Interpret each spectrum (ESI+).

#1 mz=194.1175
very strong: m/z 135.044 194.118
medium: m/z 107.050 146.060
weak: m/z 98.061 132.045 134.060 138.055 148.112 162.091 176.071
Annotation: Composition C11H16NO2+; not identified further. (p = 1.00). Observed at 4.4 min.
Ranked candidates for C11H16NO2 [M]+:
- (4-carboxyphenyl)methyl-trimethylazanium, C[N+](C)(C)Cc1ccc(C(=O)O)cc1 27%
- not listed 73%

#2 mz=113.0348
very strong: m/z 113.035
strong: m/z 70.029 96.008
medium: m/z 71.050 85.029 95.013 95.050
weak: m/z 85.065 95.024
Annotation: C4H5N2O2+; most likely C4H4N2O2 as [M+H]+. No structure assigned. (p = 0.99). Observed at 4.4 min.
Ranked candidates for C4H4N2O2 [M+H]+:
- Uracil, O=c1cc[nH]c(=O)[nH]1 14%
- not listed 86%

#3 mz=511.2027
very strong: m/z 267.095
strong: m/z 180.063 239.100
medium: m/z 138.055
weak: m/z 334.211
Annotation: No annotation. Observed at 4.8 min.

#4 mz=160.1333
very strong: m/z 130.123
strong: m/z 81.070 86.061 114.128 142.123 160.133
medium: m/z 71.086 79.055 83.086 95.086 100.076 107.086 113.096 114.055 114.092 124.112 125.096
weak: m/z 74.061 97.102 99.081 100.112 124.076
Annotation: Composition C8H18NO2+; not identified further. (p = 1.00). Observed at 5.0 min.

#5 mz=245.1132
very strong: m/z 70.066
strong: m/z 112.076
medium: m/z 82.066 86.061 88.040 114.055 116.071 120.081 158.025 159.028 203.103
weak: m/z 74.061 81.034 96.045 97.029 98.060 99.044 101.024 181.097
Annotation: C10H17N2O5+; most likely C10H16N2O5 as [M+H]+. No structure assigned. Class: Carboxylic acids and derivatives. (p = 0.95). Observed at 4.8 min.
Ranked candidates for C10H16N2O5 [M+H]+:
- CC(=O)N1CCCC1C(=O)NC(CO)C(=O)O (in silico) 9%
- Prolylglutamic acid, O=C(O)CCC(NC(=O)C1CCCN1)C(=O)O 3%
- not listed 88%

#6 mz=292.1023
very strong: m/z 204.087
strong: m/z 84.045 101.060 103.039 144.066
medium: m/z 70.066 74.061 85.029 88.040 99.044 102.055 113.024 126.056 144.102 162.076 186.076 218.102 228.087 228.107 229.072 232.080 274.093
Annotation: Fragment formulas: 204.087 C8H14NO5+, 144.066 C6H10NO3+. Composition C11H18NO8+; not identified further. (p = 1.00). Observed at 4.6 min.

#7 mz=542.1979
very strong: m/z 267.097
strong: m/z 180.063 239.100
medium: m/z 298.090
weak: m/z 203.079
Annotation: No confident match or formula. Observed at 5.3 min.

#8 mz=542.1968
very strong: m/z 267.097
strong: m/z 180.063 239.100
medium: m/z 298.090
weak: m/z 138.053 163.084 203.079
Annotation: Not annotated. Observed at 5.3 min.

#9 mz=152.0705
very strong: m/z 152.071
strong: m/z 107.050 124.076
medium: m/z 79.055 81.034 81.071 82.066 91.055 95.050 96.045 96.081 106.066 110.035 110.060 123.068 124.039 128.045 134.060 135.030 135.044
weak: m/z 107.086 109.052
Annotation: Fragments: 124.076 C7H10NO+, 110.060 C6H8NO+, 107.050 C7H7O+. Composition C8H10NO2+; not identified further. (p = 1.00). Observed at 4.7 min.

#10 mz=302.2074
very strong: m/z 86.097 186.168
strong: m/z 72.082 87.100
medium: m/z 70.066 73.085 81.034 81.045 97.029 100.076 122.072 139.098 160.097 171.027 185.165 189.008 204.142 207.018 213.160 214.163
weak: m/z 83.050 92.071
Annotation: C14H28N3O4+; most likely C14H27N3O4 as [M+H]+. No structure assigned. (p = 0.94). Observed at 5.3 min.

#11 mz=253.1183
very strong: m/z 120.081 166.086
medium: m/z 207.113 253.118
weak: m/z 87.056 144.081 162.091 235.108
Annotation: The precursor loses H2O (water) to 235.108, CH2O2 (formic acid (or H2O + CO)) to 207.113, C3H5NO2 (a serine residue) to 166.086. Characteristic ions: 120.081 phenylalanine immonium. Tentative: Ser-phe (C12H16N2O4, [M+H]+), NC(CO)C(=O)NC(Cc1ccccc1)C(=O)O, or a close isomer. Observed at 5.4 min.

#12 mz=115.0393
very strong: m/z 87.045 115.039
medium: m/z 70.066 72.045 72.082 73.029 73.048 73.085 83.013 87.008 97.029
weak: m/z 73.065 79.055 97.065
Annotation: Fragments: 97.029 C5H5O2+, 87.045 C4H7O2+, 87.008 C3H3O3+, 83.013 C4H3O2+. Composition C5H7O3+; not identified further. (p = 0.96). Observed at 5.0 min.

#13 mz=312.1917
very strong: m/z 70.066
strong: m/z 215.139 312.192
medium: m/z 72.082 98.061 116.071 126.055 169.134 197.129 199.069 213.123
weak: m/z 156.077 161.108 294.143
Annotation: C15H26N3O4+; most likely C15H25N3O4 as [M+H]+. No structure assigned. Class: Polypeptides. (p = 0.98). Observed at 4.8 min.
Ranked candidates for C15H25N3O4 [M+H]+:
- Pro-Pro-Val, CC(C)C(NC(=O)C1CCCN1C(=O)C1CCCN1)C(=O)O 39%
- Val-pro-pro, CC(C)C(N)C(=O)N1CCCC1C(=O)N1CCCC1C(=O)O 11%
- Pro-Val-Pro, CC(C)C(NC(=O)C1CCCN1)C(=O)N1CCCC1C(=O)O 7%
- not listed 43%

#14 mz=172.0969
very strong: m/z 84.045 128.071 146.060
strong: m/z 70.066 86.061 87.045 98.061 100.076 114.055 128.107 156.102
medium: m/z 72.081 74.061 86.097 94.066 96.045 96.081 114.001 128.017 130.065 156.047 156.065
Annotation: Composition C8H14NO3+; not identified further. (p = 0.99). Observed at 4.7 min.

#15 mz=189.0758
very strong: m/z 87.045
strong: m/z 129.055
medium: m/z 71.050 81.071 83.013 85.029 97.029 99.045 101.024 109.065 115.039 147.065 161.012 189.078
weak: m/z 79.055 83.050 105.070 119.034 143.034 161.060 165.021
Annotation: Composition C8H13O5+; not identified further. (p = 0.97). Observed at 5.0 min.

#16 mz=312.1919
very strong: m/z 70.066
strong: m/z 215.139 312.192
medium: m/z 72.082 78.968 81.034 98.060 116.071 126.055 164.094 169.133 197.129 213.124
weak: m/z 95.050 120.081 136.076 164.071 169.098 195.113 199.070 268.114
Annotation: Peaks explained: 215.139 C10H19N2O3+, 213.124 C10H17N2O3+, 169.133 C9H17N2O+, 70.066 C4H8N+. C15H26N3O4+; most likely C15H25N3O4 as [M+H]+. No structure assigned. (p = 0.96). Observed at 5.3 min.
Ranked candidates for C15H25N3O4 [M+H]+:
- Pro-Pro-Val, CC(C)C(NC(=O)C1CCCN1C(=O)C1CCCN1)C(=O)O 39%
- Val-pro-pro, CC(C)C(N)C(=O)N1CCCC1C(=O)N1CCCC1C(=O)O 11%
- Pro-Val-Pro, CC(C)C(NC(=O)C1CCCN1)C(=O)N1CCCC1C(=O)O 7%
- not listed 43%

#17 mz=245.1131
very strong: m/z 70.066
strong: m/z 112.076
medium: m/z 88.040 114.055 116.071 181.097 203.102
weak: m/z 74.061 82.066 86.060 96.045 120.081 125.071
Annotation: Assigned ions: 203.102 C8H15N2O4+, 181.097 C9H13N2O2+, 116.071 C5H10NO2+, 114.055 C5H8NO2+, 112.076 C6H10NO+, 70.066 C4H8N+. C10H17N2O5+; most likely C10H16N2O5 as [M+H]+. No structure assigned. Class: Carboxylic acids and derivatives. (p = 0.98). Observed at 5.2 min.
Ranked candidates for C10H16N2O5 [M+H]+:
- CC(=O)N1CCCC1C(=O)NC(CO)C(=O)O (in silico) 9%
- Prolylglutamic acid, O=C(O)CCC(NC(=O)C1CCCN1)C(=O)O 3%
- not listed 88%

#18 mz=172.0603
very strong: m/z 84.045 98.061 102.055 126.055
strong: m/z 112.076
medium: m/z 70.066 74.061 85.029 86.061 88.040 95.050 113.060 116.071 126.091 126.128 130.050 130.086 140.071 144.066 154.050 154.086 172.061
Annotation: Composition C7H10NO4+; not identified further. (p = 1.00). Observed at 5.0 min.
Ranked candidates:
- N-acetyl-dl-glutamic acid, CC(=O)NC(CCC(=O)O)C(=O)O as [M+H-H2O]+ 7%
- CC(=O)C(=O)NC(C(=O)O)C(C)O as [M+H-H2O]+ (in silico) 6%
- 2-(ethynylamino)pentanedioic acid, C#CNC(CCC(=O)O)C(=O)O as [M+H]+ 6%
- 1-oxaldehydoylpyrrolidine-2-carboxylic acid, O=CC(=O)N1CCCC1C(=O)O as [M+H]+ 4%
- not listed 77%

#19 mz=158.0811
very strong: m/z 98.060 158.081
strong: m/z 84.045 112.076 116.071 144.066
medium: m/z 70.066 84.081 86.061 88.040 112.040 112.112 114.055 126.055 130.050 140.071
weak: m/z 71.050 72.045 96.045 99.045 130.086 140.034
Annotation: Level 3: related to the [M+H]+ ion of N-acetyl-dl-glutamic acid, CC(=O)NC(CCC(=O)O)C(=O)O, with -O2 (-31.9898 Da). So [M+H]+ of C7H11NO3. Treat the relationship as a lead only. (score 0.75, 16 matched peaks). Observed at 4.5 min.

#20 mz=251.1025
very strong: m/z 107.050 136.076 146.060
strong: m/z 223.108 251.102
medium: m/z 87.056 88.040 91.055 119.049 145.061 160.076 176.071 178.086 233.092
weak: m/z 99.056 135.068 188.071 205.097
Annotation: Composition C12H15N2O4+; not identified further. (p = 0.97). Observed at 4.5 min.
Ranked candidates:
- Cyclo-(D-seryl-tyrosyl), O=C1NC(Cc2ccc(O)cc2)C(=O)NC1CO as [M+H]+ 8%
- Ser-Tyr, NC(CO)C(=O)NC(Cc1ccc(O)cc1)C(=O)O as [M+H-H2O]+ 4%
- not listed 88%

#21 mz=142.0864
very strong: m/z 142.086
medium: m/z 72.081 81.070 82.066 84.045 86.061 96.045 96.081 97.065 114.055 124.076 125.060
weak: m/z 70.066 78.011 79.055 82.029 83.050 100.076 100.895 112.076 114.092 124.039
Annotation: Composition C7H12NO2+; not identified further. (p = 0.99). Observed at 5.1 min.

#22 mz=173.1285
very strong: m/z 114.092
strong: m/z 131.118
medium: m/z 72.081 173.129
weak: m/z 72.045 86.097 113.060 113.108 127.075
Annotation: Level 2: N-(4-acetamidobutyl)acetamide | C8H16N2O2 | [M+H]+ | C(CCNC(C)=O)CNC(C)=O. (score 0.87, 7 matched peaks). Observed at 5.0 min.

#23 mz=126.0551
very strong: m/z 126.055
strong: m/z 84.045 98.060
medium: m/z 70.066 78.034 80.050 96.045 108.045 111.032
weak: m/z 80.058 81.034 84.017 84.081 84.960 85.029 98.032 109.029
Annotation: C6H8NO2+; most likely C6H7NO2 as [M+H]+. No structure assigned. (p = 1.00). Observed at 5.1 min.
Ranked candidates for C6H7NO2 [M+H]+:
- N-Ethylmaleimide, CCN1C(=O)C=CC1=O 12%
- 1-methyl-2H-pyridine-3,6-dione, CN1CC(=O)C=CC1=O 12%
- 2-(methylamino)cyclopent-4-ene-1,3-dione, CNC1C(=O)C=CC1=O 7%
- 2-methyl-7-oxa-2-azabicyclo[4.1.0]hept-4-en-3-one, CN1C(=O)C=CC2OC21 4%
- not listed 65%

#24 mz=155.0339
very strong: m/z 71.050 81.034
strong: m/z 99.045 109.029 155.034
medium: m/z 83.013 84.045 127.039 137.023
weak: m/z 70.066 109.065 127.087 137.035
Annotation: patulin, C7H6O4, [M+H]+, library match (level 2). SMILES O=C1C=C2C(=CCOC2O)O1. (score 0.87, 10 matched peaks). Observed at 5.3 min.

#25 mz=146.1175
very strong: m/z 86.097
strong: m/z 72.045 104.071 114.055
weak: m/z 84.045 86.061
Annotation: Composition C7H16NO2+; not identified further. Class: Carboxylic acids and derivatives. (p = 1.00). Observed at 4.7 min.

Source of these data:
Study organism: Streptomyces
Acquired on: Q Exactive
This injection: genotype: wild type; extract: methanol
Dataset: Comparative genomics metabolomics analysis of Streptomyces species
